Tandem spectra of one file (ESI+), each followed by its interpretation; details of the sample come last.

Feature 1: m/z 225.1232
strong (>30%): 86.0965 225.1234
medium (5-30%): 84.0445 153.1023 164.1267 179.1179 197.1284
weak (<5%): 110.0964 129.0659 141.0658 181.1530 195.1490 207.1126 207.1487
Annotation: Ion formula probably C11H17N2O3+. Elutes at 1.8 min.
Fragment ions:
225.1234 C11H17N2O3+ precursor
207.1126 C11H15N2O2+
197.1284 C10H17N2O2+
179.1179 C10H15N2O+
153.1023 C8H13N2O+
141.0658 C6H9N2O2+
129.0659 C5H9N2O2+
110.0964 C7H12N+
86.0965 C5H12N+
84.0445 C4H6NO+

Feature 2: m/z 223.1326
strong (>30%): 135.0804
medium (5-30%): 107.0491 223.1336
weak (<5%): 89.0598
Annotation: Composition C13H19O3+; not identified further. Elutes at 3.8 min.
Fragment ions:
223.1336 C13H19O3+ precursor
135.0804 C9H11O+
107.0491 C7H7O+

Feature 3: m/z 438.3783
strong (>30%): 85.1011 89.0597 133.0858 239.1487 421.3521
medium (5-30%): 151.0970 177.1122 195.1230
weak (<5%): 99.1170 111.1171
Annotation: Likely formula C23H48O6 ([M+NH4]+, ion C23H52NO6+). Elutes at 5.8 min.
Fragment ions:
421.3521 C23H49O6+
239.1487 C10H23O6+
195.1230 C8H19O5+
151.0970 C6H15O4+
85.1011 C6H13+
Ranked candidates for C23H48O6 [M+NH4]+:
30% 2-[2-[2-[2-(2-tridecoxyethoxy)ethoxy]ethoxy]ethoxy]ethanol, CCCCCCCCCCCCCOCCOCCOCCOCCOCCO
70% none of these

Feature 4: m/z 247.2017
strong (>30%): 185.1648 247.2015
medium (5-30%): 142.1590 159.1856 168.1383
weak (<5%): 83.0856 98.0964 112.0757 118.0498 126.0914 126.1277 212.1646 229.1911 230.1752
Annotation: Likely formula C12H26N2O3 ([M+H]+, ion C12H27N2O3+). Elutes at 1.8 min.
Fragment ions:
247.2015 C12H27N2O3+ precursor
185.1648 C10H21N2O+
168.1383 C10H18NO+
159.1856 C9H23N2+
142.1590 C9H20N+
118.0498 C4H8NO3+
112.0757 C6H10NO+
98.0964 C6H12N+
83.0856 C6H11+
Ranked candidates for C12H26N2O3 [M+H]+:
13% NCCCCCCCCCNC(=O)OCCO (in silico)
87% none of these

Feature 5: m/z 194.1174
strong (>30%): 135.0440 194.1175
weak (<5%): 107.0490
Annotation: Composition C11H16NO2+; not identified further. Elutes at 3.5 min.
Fragment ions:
194.1175 C11H16NO2+ precursor
135.0440 C8H7O2+
107.0490 C7H7O+

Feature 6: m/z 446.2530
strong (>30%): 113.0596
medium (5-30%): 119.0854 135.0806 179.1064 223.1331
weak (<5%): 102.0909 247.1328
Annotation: Composition C25H36NO6+; not identified further. Class: Benzene and substituted derivatives. Elutes at 5.0 min.
Fragment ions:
247.1328 C15H19O3+
223.1331 C13H19O3+
179.1064 C11H15O2+
135.0806 C9H11O+
119.0854 C9H11+
113.0596 C6H9O2+

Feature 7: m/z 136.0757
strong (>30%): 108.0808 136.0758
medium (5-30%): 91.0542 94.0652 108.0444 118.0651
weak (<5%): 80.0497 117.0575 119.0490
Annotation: Composition C8H10NO+; not identified further. Elutes at 2.0 min.
Fragment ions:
136.0758 C8H10NO+ precursor
118.0651 C8H8N+
108.0808 C7H10N+
108.0444 C6H6NO+
94.0652 C6H8N+
91.0542 C7H7+
80.0497 C5H6N+

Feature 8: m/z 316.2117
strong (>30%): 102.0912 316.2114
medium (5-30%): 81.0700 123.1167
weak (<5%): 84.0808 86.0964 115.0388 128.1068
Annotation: Likely formula C16H29NO5 ([M+H]+, ion C16H30NO5+). Elutes at 1.6 min.
Fragment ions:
316.2114 C16H30NO5+ precursor
123.1167 C9H15+
115.0388 C5H7O3+
102.0912 C5H12NO+
81.0700 C6H9+
Ranked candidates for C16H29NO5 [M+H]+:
11% COC(=O)CCC(=O)OCCN1C(C)(C)CC(O)CC1(C)C
3% CC1(C)CC(OC(=O)CCCC(=O)O)CC(C)(C)N1CCO (in silico)
3% COC(=O)CCC(=O)OC1CC(C)(C)N(CCO)C(C)(C)C1 (in silico)
83% none of these

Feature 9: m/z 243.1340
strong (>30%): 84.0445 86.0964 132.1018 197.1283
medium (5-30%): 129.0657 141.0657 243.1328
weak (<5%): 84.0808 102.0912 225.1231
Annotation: Composition C11H19N2O4+; not identified further. Class: Carboxylic acids and derivatives. Elutes at 1.8 min.
Fragment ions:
243.1328 C11H19N2O4+ precursor
197.1283 C10H17N2O2+
141.0657 C6H9N2O2+
132.1018 C6H14NO2+
129.0657 C5H9N2O2+
86.0964 C5H12N+
84.0445 C4H6NO+

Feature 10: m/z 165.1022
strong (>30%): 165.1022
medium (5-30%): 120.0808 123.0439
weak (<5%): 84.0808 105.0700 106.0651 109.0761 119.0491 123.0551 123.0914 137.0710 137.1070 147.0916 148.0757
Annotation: Composition C9H13N2O+; not identified further. Elutes at 2.2 min.
Fragment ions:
165.1022 C9H13N2O+ precursor
148.0757 C9H10NO+
147.0916 C9H11N2+
137.1070 C8H13N2+
137.0710 C7H9N2O+
123.0914 C7H11N2+
123.0551 C6H7N2O+
120.0808 C8H10N+
119.0491 C8H7O+
109.0761 C6H9N2+
106.0651 C7H8N+
105.0700 C8H9+
84.0808 C5H10N+

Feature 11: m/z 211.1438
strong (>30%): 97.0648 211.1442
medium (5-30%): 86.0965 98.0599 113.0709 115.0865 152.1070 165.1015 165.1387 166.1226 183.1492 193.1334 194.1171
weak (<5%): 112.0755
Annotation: Likely formula C11H18N2O2 ([M+H]+, ion C11H19N2O2+). Elutes at 2.2 min.
Fragment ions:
211.1442 C11H19N2O2+ precursor
194.1171 C11H16NO2+
193.1334 C11H17N2O+
183.1492 C10H19N2O+
166.1226 C10H16NO+
165.1387 C10H17N2+
165.1015 C9H13N2O+
152.1070 C9H14NO+
115.0865 C5H11N2O+
113.0709 C5H9N2O+
112.0755 C6H10NO+
98.0599 C5H8NO+
97.0648 C6H9O+
86.0965 C5H12N+

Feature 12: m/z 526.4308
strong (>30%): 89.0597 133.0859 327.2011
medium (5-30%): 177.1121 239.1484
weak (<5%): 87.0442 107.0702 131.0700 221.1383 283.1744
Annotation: Likely formula C27H56O8 ([M+NH4]+, ion C27H60NO8+). Class: Organooxygen compounds. Elutes at 6.0 min.
Fragment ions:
327.2011 C14H31O8+
283.1744 C12H27O7+
239.1484 C10H23O6+
Ranked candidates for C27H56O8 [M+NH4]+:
19% CCCCCCCCCCCCCOCCOCCOCCOCCOCCOCCOCCO
10% CCCCCCCCCCCC(C)OCCOCCOCCOCCOCCOCCOCCO (in silico)
71% none of these

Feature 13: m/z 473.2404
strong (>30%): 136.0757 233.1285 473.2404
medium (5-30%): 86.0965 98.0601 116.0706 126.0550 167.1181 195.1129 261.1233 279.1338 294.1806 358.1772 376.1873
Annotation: Likely formula C24H32N4O6 ([M+H]+, ion C24H33N4O6+). Class: Polypeptides. Elutes at 1.8 min.
Fragment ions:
473.2404 C24H33N4O6+ precursor
376.1873 C19H26N3O5+
294.1806 C15H24N3O3+
279.1338 C14H19N2O4+
261.1233 C14H17N2O3+
233.1285 C13H17N2O2+
195.1129 C10H15N2O2+
167.1181 C9H15N2O+
136.0757 C8H10NO+
126.0550 C6H8NO2+
116.0706 C5H10NO2+
98.0601 C5H8NO+
86.0965 C5H12N+
Ranked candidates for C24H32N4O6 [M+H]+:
23% O=C(O)C1CCCN1C(=O)C(Cc1ccc(O)cc1)NC(=O)C1CCCN1C(=O)C1CCCN1 (in silico)
77% none of these

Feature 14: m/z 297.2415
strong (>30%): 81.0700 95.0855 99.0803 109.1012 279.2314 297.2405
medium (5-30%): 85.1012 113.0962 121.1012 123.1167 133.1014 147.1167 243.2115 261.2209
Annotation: Composition C18H33O3+; not identified further. Elutes at 5.5 min.
Fragment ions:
297.2405 C18H33O3+ precursor
279.2314 C18H31O2+
261.2209 C18H29O+
243.2115 C18H27+
147.1167 C11H15+
133.1014 C10H13+
123.1167 C9H15+
121.1012 C9H13+
113.0962 C7H13O+
109.1012 C8H13+
99.0803 C6H11O+
95.0855 C7H11+
85.1012 C6H13+
81.0700 C6H9+

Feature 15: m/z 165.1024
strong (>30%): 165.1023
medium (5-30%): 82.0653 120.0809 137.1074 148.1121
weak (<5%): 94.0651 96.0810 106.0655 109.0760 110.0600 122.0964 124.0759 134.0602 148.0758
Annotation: Composition C9H13N2O+; not identified further. Elutes at 1.6 min.
Fragment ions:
165.1023 C9H13N2O+ precursor
148.0758 C9H10NO+
137.1074 C8H13N2+
134.0602 C8H8NO+
124.0759 C7H10NO+
122.0964 C8H12N+
120.0809 C8H10N+
110.0600 C6H8NO+
109.0760 C6H9N2+
106.0655 C7H8N+
96.0810 C6H10N+
94.0651 C6H8N+
82.0653 C5H8N+

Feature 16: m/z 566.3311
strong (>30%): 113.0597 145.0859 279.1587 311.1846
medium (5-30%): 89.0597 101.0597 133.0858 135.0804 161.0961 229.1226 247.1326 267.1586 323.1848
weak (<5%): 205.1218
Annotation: Likely formula C30H44O9 ([M+NH4]+, ion C30H48NO9+). Elutes at 4.8 min.
Fragment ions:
323.1848 C18H27O5+
311.1846 C17H27O5+
279.1587 C16H23O4+
267.1586 C15H23O4+
247.1326 C15H19O3+
229.1226 C15H17O2+
205.1218 C13H17O2+
161.0961 C11H13O+
145.0859 C7H13O3+
135.0804 C9H11O+
133.0858 C6H13O3+
113.0597 C6H9O2+
101.0597 C5H9O2+
89.0597 C4H9O2+

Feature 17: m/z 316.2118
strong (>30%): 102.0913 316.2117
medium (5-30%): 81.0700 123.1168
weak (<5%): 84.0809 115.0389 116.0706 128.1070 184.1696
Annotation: Likely formula C16H29NO5 ([M+H]+, ion C16H30NO5+). Elutes at 1.6 min.
Fragment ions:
316.2117 C16H30NO5+ precursor
123.1168 C9H15+
102.0913 C5H12NO+
84.0809 C5H10N+
81.0700 C6H9+
Ranked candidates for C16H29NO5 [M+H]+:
11% COC(=O)CCC(=O)OCCN1C(C)(C)CC(O)CC1(C)C
3% CC1(C)CC(OC(=O)CCCC(=O)O)CC(C)(C)N1CCO (in silico)
3% COC(=O)CCC(=O)OC1CC(C)(C)N(CCO)C(C)(C)C1 (in silico)
83% none of these

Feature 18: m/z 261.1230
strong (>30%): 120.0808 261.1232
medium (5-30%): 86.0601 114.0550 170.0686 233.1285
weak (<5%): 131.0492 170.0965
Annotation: C14H16N2O3, [M+H]+: cyclo(Phe-4-Hyp) or an isomer (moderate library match). O=C1NC(Cc2ccccc2)C(=O)N2CC(O)CC12. Class: Organic acids and derivatives > Carboxylic acids and derivatives. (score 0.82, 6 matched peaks). Elutes at 1.9 min.
Fragment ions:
261.1232 C14H17N2O3+ precursor
233.1285 C13H17N2O2+
131.0492 C9H7O+
120.0808 C8H10N+
114.0550 C5H8NO2+

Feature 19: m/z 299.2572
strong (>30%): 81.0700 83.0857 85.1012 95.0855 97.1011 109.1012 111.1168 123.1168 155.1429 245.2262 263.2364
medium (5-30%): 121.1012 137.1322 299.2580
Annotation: Composition C18H35O3+; not identified further. Elutes at 5.8 min.
Fragment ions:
299.2580 C18H35O3+ precursor
263.2364 C18H31O+
245.2262 C18H29+
155.1429 C10H19O+
137.1322 C10H17+
123.1168 C9H15+
121.1012 C9H13+
111.1168 C8H15+
109.1012 C8H13+
97.1011 C7H13+
95.0855 C7H11+
85.1012 C6H13+
83.0857 C6H11+
81.0700 C6H9+

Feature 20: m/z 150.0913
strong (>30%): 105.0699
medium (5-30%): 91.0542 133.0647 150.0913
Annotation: Composition C9H12NO+; not identified further. Class: Benzene and substituted derivatives. Elutes at 2.1 min.
Fragment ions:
150.0913 C9H12NO+ precursor
133.0647 C9H9O+
105.0699 C8H9+
91.0542 C7H7+

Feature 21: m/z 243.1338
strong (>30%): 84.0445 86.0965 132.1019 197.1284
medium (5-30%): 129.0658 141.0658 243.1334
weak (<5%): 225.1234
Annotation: Composition C11H19N2O4+; not identified further. Elutes at 1.9 min.
Fragment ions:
243.1334 C11H19N2O4+ precursor
197.1284 C10H17N2O2+
141.0658 C6H9N2O2+
132.1019 C6H14NO2+
129.0658 C5H9N2O2+
86.0965 C5H12N+
84.0445 C4H6NO+

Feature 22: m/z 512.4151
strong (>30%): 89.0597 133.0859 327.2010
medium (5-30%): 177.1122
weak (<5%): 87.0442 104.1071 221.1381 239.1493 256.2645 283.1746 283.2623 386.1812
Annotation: Likely formula C26H54O8 ([M+NH4]+, ion C26H58NO8+). Elutes at 5.7 min.
Fragment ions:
327.2010 C14H31O8+
283.1746 C12H27O7+
239.1493 C10H23O6+
221.1381 C10H21O5+
177.1122 C8H17O4+
133.0859 C6H13O3+
89.0597 C4H9O2+
Ranked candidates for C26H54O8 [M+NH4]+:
30% Dodecylheptaglycol, CCCCCCCCCCCCOCCOCCOCCOCCOCCOCCOCCO
5% CCCCCCCCCCC(C)OCCOCCOCCOCCOCCOCCOCCO (in silico)
65% none of these

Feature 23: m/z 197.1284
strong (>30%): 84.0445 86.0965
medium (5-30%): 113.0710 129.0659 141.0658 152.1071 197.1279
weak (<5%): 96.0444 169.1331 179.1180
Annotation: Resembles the [M+H]+ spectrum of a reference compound (C=CC=CC(=O)NCCCCCN, m/z 183.1492); the precursor differs by +O -H2. Likely C10H16N2O2, observed as [M+H]+. Most simply CH2 oxidized to a carbonyl, position undetermined. The link is tentative. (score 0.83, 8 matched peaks) Possibly an in-source product of scan 21. Elutes at 1.8 min.
Fragment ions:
197.1279 C10H17N2O2+ precursor
179.1180 C10H15N2O+
169.1331 C9H17N2O+
152.1071 C9H14NO+
141.0658 C6H9N2O2+
113.0710 C5H9N2O+
96.0444 C5H6NO+
86.0965 C5H12N+
84.0445 C4H6NO+

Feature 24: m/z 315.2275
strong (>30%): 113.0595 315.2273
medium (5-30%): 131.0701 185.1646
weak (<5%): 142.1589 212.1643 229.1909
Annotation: Likely formula C16H30N2O4 ([M+H]+, ion C16H31N2O4+). Elutes at 2.8 min.
Fragment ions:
315.2273 C16H31N2O4+ precursor
185.1646 C10H21N2O+
142.1589 C9H20N+
131.0701 C6H11O3+
113.0595 C6H9O2+

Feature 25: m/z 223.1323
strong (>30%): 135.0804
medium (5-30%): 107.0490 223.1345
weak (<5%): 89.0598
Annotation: Composition C13H19O3+; not identified further. Elutes at 3.9 min.
Fragment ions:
223.1345 C13H19O3+ precursor
135.0804 C9H11O+
107.0490 C7H7O+

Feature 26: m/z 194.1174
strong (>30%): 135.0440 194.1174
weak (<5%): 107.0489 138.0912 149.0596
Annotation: Composition C11H16NO2+; not identified further. Elutes at 3.6 min.
Fragment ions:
194.1174 C11H16NO2+ precursor
135.0440 C8H7O2+
107.0489 C7H7O+

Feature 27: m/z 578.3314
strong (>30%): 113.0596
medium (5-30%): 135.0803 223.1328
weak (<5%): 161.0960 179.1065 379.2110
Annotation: Likely formula C31H44O9 ([M+NH4]+, ion C31H48NO9+). Class: Benzene and substituted derivatives. Elutes at 4.8 min.
Fragment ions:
223.1328 C13H19O3+
179.1065 C11H15O2+
135.0803 C9H11O+
113.0596 C6H9O2+
Ranked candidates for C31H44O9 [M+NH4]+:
18% C=C(C)C(=O)OCCOCCOCCOCCOc1ccc(C(C)(C)c2ccc(OCCOCCO)cc2)cc1 (in silico)
82% none of these

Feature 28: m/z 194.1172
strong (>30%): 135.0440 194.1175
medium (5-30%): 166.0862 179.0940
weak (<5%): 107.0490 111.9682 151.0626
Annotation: Composition C11H16NO2+; not identified further. Elutes at 4.3 min.
Fragment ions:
194.1175 C11H16NO2+ precursor
179.0940 C10H13NO2+•
166.0862 C9H12NO2+
135.0440 C8H7O2+
107.0490 C7H7O+
Ranked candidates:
24% Ethyl 4-(dimethylamino)benzoate, CCOC(=O)c1ccc(N(C)C)cc1 as [M+H]+
7% 2-ethoxy-4-[1-hydroxy-2-(methylamino)ethyl]phenol, CCOc1cc(C(O)CNC)ccc1O as [M+H-H2O]+
69% none of these

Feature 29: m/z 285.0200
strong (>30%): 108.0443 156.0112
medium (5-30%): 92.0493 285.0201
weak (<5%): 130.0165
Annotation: [M+H]+ of Sulfachloropyridazine (C10H9ClN4O2S); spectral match. Nc1ccc(S(=O)(=O)Nc2ccc(Cl)nn2)cc1. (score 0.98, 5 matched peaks). Elutes at 2.3 min.
Fragment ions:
285.0201 C10H10ClN4O2S+ precursor
156.0112 C6H6NO2S+ (*S(=O)(=O)c1ccc(N)cc1)
130.0165 C4H5ClN3+ (*Nc1ccc(Cl)nn1)
108.0443 C6H6NO+
92.0493 C6H6N+ (*c1ccc(N)cc1)

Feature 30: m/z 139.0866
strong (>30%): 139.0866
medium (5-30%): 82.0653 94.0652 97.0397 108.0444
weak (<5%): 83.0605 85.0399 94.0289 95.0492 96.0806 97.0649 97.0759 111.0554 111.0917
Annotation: Composition C7H11N2O+; not identified further. Elutes at 1.6 min.
Fragment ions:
139.0866 C7H11N2O+ precursor
111.0917 C6H11N2+
111.0554 C5H7N2O+
108.0444 C6H6NO+
97.0759 C5H9N2+
97.0649 C6H9O+
97.0397 C4H5N2O+
96.0806 C6H10N+
95.0492 C6H7O+
94.0652 C6H8N+
94.0289 C5H4NO+
85.0399 C3H5N2O+
83.0605 C4H7N2+
82.0653 C5H8N+

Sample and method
Organism or sample type: Homo sapiens
Acquired on: Q Exactive
Study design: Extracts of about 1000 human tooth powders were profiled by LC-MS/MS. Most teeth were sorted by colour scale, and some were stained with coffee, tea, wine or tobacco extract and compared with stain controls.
Material: tooth powder
Extract: methanol-water (1:1)
Method: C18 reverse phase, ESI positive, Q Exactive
Clinical group: no disease reported
Title: phase2 1000 teeth
MassIVE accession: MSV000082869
